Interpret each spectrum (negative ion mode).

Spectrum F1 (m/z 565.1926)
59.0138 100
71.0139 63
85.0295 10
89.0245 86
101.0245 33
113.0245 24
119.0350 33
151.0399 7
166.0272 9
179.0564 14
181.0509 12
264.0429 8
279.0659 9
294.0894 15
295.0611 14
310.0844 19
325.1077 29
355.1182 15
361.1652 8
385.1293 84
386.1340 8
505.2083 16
Likely formula C27H34O13 ([M-H]-, ion C27H33O13-). Confidence 1.00. Collision energy 27.5.
Peaks:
- 59.0138: C2H3O2-
- 71.0139: C3H3O2-
- 85.0295: C4H5O2-
- 89.0245: C3H5O3-
- 101.0245: C4H5O3-
- 113.0245: C5H5O3-
- 119.0350: C4H7O4-
- 151.0399: C8H7O3-
- 179.0564: C6H11O6-
- 181.0509: C9H9O4-
- 295.0611: C17H11O5-
- 385.1293: C21H21O7-

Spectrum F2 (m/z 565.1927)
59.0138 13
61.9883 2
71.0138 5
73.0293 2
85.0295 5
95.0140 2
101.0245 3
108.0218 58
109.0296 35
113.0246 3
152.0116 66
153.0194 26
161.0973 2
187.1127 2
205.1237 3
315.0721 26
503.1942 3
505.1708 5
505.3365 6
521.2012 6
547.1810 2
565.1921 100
Likely formula C27H34O13 ([M-H]-, ion C27H33O13-). Confidence 0.86. Collision energy 27.5.
Peaks:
- 59.0138: C2H3O2-
- 71.0138: C3H3O2-
- 85.0295: C4H5O2-
- 101.0245: C4H5O3-
- 108.0218: C6H4O2-•
- 109.0296: C6H5O2-
- 113.0246: C5H5O3-
- 152.0116: C7H4O4-•
- 153.0194: C7H5O4-
- 205.1237: C13H17O2-
- 315.0721: C13H15O9-
- 503.1942: C26H31O10-
- 565.1921: C27H33O13- precursor

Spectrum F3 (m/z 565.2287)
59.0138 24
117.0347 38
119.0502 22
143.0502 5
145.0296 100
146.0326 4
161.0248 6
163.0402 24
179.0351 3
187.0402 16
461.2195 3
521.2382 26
Likely formula C28H38O12 ([M-H]-, ion C28H37O12-). Confidence 0.98. Collision energy 27.5.
Peaks:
- 59.0138: C2H3O2-
- 117.0347: C8H5O-
- 119.0502: C8H7O-
- 143.0502: C10H7O-
- 145.0296: C9H5O2-
- 161.0248: C9H5O3-
- 163.0402: C9H7O3-
- 187.0402: C11H7O3-

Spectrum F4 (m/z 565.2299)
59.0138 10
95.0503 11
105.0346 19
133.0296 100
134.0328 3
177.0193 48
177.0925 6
Ion formula probably C28H37O12-. Confidence 0.51. Collision energy 27.5.
Peaks:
- 59.0138: C2H3O2-
- 95.0503: C6H7O-
- 105.0346: C7H5O-
- 133.0296: C8H5O2-
- 177.0193: C9H5O4-
- 177.0925: C11H13O2-

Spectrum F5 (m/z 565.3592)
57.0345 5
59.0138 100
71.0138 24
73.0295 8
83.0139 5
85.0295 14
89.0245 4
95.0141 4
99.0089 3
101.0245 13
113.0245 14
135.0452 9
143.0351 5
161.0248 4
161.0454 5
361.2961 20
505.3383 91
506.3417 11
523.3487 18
Composition C28H53O11-; not identified further. Likely class: Fatty Acyls. Confidence 0.98. Collision energy 27.5.
Peaks:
- 57.0345: C3H5O-
- 59.0138: C2H3O2-
- 71.0138: C3H3O2-
- 73.0295: C3H5O2-
- 83.0139: C4H3O2-
- 85.0295: C4H5O2-
- 89.0245: C3H5O3-
- 101.0245: C4H5O3-
- 113.0245: C5H5O3-
- 135.0452: C8H7O2-
- 143.0351: C6H7O4-
- 161.0454: C6H9O5-
- 361.2961: C20H41O5-
- 505.3383: C26H49O9-
- 523.3487: C26H51O10-

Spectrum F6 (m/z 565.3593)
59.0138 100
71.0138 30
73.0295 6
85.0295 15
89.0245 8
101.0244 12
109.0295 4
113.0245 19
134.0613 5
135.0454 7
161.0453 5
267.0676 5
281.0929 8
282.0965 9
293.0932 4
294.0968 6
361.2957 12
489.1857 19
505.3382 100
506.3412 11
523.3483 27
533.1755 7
Composition C28H53O11-; not identified further. Likely class: Fatty Acyls. Confidence 0.98. Collision energy 27.5.
Peaks:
- 59.0138: C2H3O2-
- 71.0138: C3H3O2-
- 73.0295: C3H5O2-
- 85.0295: C4H5O2-
- 89.0245: C3H5O3-
- 101.0244: C4H5O3-
- 109.0295: C6H5O2-
- 113.0245: C5H5O3-
- 135.0454: C8H7O2-
- 161.0453: C6H9O5-
- 361.2957: C20H41O5-
- 505.3382: C26H49O9-

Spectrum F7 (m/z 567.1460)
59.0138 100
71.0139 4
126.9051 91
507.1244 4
No annotation. Collision energy 27.5.

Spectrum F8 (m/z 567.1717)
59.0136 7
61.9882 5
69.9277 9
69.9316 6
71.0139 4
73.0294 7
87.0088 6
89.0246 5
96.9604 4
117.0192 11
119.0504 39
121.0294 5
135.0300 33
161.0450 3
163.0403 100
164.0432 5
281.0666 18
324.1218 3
Composition C26H31O14-; not identified further. Confidence 0.98. Collision energy 27.5.
Peaks:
- 59.0136: C2H3O2-
- 73.0294: C3H5O2-
- 87.0088: C3H3O3-
- 89.0246: C3H5O3-
- 117.0192: C4H5O4-
- 119.0504: C8H7O-
- 121.0294: C7H5O2-
- 135.0300: C4H7O5-
- 163.0403: C9H7O3-
- 281.0666: C13H13O7-

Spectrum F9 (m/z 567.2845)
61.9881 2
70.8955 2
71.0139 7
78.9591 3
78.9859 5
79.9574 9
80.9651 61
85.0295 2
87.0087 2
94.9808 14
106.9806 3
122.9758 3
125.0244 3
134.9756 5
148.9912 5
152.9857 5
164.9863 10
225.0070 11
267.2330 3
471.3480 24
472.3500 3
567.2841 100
Likely formula C26H48O11S ([M-H]-, ion C26H47O11S-). Likely class: Glycerolipids. Confidence 0.92. Collision energy 27.5.
Peaks:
- 71.0139: C3H3O2-
- 78.9859: CH3O2S-
- 80.9651: HO3S-
- 85.0295: C4H5O2-
- 94.9808: CH3O3S-
- 106.9806: C2H3O3S-
- 122.9758: C2H3O4S-
- 125.0244: C6H5O3-
- 134.9756: C3H3O4S-
- 148.9912: C4H5O4S-
- 164.9863: C4H5O5S-
- 225.0070: C6H9O7S-
- 267.2330: C17H31O2-
- 567.2841: C26H47O11S- precursor

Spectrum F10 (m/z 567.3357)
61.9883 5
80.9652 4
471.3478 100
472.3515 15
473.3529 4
Not annotated. Collision energy 27.5.

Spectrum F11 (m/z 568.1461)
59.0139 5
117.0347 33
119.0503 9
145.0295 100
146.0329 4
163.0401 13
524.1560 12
Likely formula C28H27NO12 ([M-H]-, ion C28H26NO12-). Confidence 0.92. Collision energy 27.5.
Peaks:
- 59.0139: C2H3O2-
- 117.0347: C8H5O-
- 119.0503: C8H7O-
- 145.0295: C9H5O2-
- 163.0401: C9H7O3-
- 524.1560: C27H26NO10-

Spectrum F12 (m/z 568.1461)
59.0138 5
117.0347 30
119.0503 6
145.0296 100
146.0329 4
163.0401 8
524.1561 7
Likely formula C28H27NO12 ([M-H]-, ion C28H26NO12-). Confidence 0.92. Collision energy 27.5.
Peaks:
- 59.0138: C2H3O2-
- 117.0347: C8H5O-
- 119.0503: C8H7O-
- 145.0296: C9H5O2-
- 163.0401: C9H7O3-
- 524.1561: C27H26NO10-

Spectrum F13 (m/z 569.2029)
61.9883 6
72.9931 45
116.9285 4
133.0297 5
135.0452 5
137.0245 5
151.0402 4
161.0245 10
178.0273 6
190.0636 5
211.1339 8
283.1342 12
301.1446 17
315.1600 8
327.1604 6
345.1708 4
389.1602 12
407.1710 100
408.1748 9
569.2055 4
Formula C30H34O11 ([M-H]-), rings plus double bonds: 14. No structure assigned. Collision energy 27.5.
Peaks:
- 72.9931: C2HO3-
- 133.0297: C8H5O2-
- 135.0452: C8H7O2-
- 137.0245: C7H5O3-
- 161.0245: C9H5O3-
- 211.1339: C12H19O3-
- 283.1342: C18H19O3-
- 301.1446: C18H21O4-
- 315.1600: C19H23O4-
- 327.1604: C20H23O4-
- 407.1710: C21H27O8-
- 569.2055: C30H33O11- precursor

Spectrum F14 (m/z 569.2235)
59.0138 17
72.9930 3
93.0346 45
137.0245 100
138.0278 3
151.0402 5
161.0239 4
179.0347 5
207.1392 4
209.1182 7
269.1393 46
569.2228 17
Likely formula C27H38O13 ([M-H]-, ion C27H37O13-). Confidence 0.95. Collision energy 27.5.
Peaks:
- 59.0138: C2H3O2-
- 93.0346: C6H5O-
- 137.0245: C7H5O3-
- 151.0402: C8H7O3-
- 179.0347: C9H7O4-
- 209.1182: C12H17O3-
- 269.1393: C14H21O5-
- 569.2228: C27H37O13- precursor

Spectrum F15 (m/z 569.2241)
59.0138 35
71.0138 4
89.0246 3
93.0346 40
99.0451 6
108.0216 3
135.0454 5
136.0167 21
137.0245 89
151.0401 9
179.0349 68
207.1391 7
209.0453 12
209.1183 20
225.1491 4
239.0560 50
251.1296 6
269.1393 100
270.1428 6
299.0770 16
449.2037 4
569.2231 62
Composition C27H37O13-; not identified further. Confidence 1.00. Collision energy 27.5.
Peaks:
- 59.0138: C2H3O2-
- 93.0346: C6H5O-
- 99.0451: C5H7O2-
- 135.0454: C8H7O2-
- 136.0167: C7H4O3-•
- 137.0245: C7H5O3-
- 151.0401: C8H7O3-
- 179.0349: C9H7O4-
- 207.1391: C13H19O2-
- 209.0453: C10H9O5-
- 209.1183: C12H17O3-
- 239.0560: C11H11O6-
- 251.1296: C14H19O4-
- 269.1393: C14H21O5-
- 299.0770: C13H15O8-
- 449.2037: C20H33O11-
- 569.2231: C27H37O13- precursor

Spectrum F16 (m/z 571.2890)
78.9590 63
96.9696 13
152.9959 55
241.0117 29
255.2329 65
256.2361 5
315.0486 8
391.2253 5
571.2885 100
[M-H]- of LPI 16:0, C25H49O12P (rule-based lipid annotation). Collision energy 27.5.
Peaks:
- 78.9590: O3P-
- 96.9696: H2O4P-
- 152.9959: C3H6O5P-
- 241.0117: C6H10O8P-
- 255.2329: C16H31O2-
- 315.0486: C9H16O10P-
- 391.2253: C19H36O6P-
- 571.2885: C25H48O12P- precursor

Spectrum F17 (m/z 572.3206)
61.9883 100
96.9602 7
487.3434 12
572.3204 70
Unknown. Collision energy 27.5.

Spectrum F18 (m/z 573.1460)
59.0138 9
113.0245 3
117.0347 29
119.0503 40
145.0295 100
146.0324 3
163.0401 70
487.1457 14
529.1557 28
Likely formula C24H30O16 ([M-H]-, ion C24H29O16-). Likely class: Cinnamic acids and derivatives. Confidence 0.99. Collision energy 27.5.
Peaks:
- 59.0138: C2H3O2-
- 117.0347: C8H5O-
- 119.0503: C8H7O-
- 145.0295: C9H5O2-
- 163.0401: C9H7O3-
- 487.1457: C21H27O13-

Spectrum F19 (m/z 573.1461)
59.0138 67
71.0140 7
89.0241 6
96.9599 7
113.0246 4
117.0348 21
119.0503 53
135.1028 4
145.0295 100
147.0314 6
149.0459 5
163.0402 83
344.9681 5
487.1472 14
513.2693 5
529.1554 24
Likely formula C24H30O16 ([M-H]-, ion C24H29O16-). Confidence 0.99. Collision energy 27.5.
Peaks:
- 59.0138: C2H3O2-
- 71.0140: C3H3O2-
- 89.0241: C3H5O3-
- 113.0246: C5H5O3-
- 117.0348: C8H5O-
- 119.0503: C8H7O-
- 135.1028: C6H15O3-
- 145.0295: C9H5O2-
- 149.0459: C5H9O5-
- 163.0402: C9H7O3-
- 487.1472: C21H27O13-

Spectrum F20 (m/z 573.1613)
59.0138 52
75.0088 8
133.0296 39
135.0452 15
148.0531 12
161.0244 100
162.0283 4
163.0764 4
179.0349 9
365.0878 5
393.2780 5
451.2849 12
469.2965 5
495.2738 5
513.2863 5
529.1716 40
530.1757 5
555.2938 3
Likely formula C28H30O13 ([M-H]-, ion C28H29O13-). Likely class: Organooxygen compounds. Confidence 0.92. Collision energy 27.5.
Peaks:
- 59.0138: C2H3O2-
- 75.0088: C2H3O3-
- 133.0296: C8H5O2-
- 135.0452: C8H7O2-
- 148.0531: C9H8O2-•
- 161.0244: C9H5O3-
- 179.0349: C9H7O4-
- 365.0878: C17H17O9-
- 529.1716: C27H29O11-

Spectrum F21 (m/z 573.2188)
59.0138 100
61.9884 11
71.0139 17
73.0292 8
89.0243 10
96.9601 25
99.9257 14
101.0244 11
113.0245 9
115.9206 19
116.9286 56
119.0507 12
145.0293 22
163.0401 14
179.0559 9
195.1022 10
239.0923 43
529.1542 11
Composition C26H37O14-; not identified further. Confidence 0.94. Collision energy 27.5.
Peaks:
- 59.0138: C2H3O2-
- 71.0139: C3H3O2-
- 73.0292: C3H5O2-
- 89.0243: C3H5O3-
- 101.0244: C4H5O3-
- 113.0245: C5H5O3-
- 119.0507: C8H7O-
- 145.0293: C9H5O2-
- 163.0401: C9H7O3-
- 179.0559: C6H11O6-
- 195.1022: C11H15O3-
- 239.0923: C12H15O5-

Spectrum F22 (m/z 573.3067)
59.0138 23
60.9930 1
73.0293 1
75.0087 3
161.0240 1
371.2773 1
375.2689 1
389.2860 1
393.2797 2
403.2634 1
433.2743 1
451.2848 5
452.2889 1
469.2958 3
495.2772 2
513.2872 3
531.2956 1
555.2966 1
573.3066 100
Composition C32H45O9-; not identified further. Confidence 0.99. Collision energy 27.5.
Peaks:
- 59.0138: C2H3O2-
- 75.0087: C2H3O3-
- 161.0240: C9H5O3-
- 389.2860: C28H37O-
- 393.2797: C27H37O2-
- 469.2958: C29H41O5-
- 495.2772: C30H39O6-
- 513.2872: C30H41O7-
- 555.2966: C32H43O8-
- 573.3066: C32H45O9- precursor

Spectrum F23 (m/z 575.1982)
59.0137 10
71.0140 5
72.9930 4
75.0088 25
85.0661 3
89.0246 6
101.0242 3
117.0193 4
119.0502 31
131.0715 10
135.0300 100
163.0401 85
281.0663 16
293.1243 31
Ion formula probably C25H35O15-. Confidence 0.51. Collision energy 27.5.
Peaks:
- 59.0137: C2H3O2-
- 71.0140: C3H3O2-
- 75.0088: C2H3O3-
- 89.0246: C3H5O3-
- 119.0502: C8H7O-
- 131.0715: C6H11O3-
- 135.0300: C4H7O5-
- 163.0401: C9H7O3-
- 293.1243: C12H21O8-

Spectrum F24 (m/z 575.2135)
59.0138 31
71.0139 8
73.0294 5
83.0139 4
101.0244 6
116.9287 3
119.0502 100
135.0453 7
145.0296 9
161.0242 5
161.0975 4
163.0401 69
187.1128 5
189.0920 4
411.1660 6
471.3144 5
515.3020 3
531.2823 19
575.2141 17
Likely formula C29H36O12 ([M-H]-, ion C29H35O12-). Confidence 0.95. Collision energy 27.5.
Peaks:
- 59.0138: C2H3O2-
- 71.0139: C3H3O2-
- 73.0294: C3H5O2-
- 83.0139: C4H3O2-
- 101.0244: C4H5O3-
- 119.0502: C8H7O-
- 135.0453: C8H7O2-
- 145.0296: C9H5O2-
- 161.0242: C9H5O3-
- 163.0401: C9H7O3-
- 187.1128: C13H15O-
- 189.0920: C12H13O2-
- 411.1660: C20H27O9-
- 575.2141: C29H35O12- precursor

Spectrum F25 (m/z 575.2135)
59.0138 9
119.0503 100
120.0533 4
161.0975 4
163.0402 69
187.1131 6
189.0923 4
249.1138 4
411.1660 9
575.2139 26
Likely formula C29H36O12 ([M-H]-, ion C29H35O12-). Confidence 0.96. Collision energy 27.5.
Peaks:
- 59.0138: C2H3O2-
- 119.0503: C8H7O-
- 163.0402: C9H7O3-
- 187.1131: C13H15O-
- 249.1138: C14H17O4-
- 411.1660: C20H27O9-
- 575.2139: C29H35O12- precursor

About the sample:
Source given for the study: Perilla frutescens
Mass spectrometer: Q Exactive
Study: Reference metabolome of Perilla frutescens, several tissues, redundant spectra removed
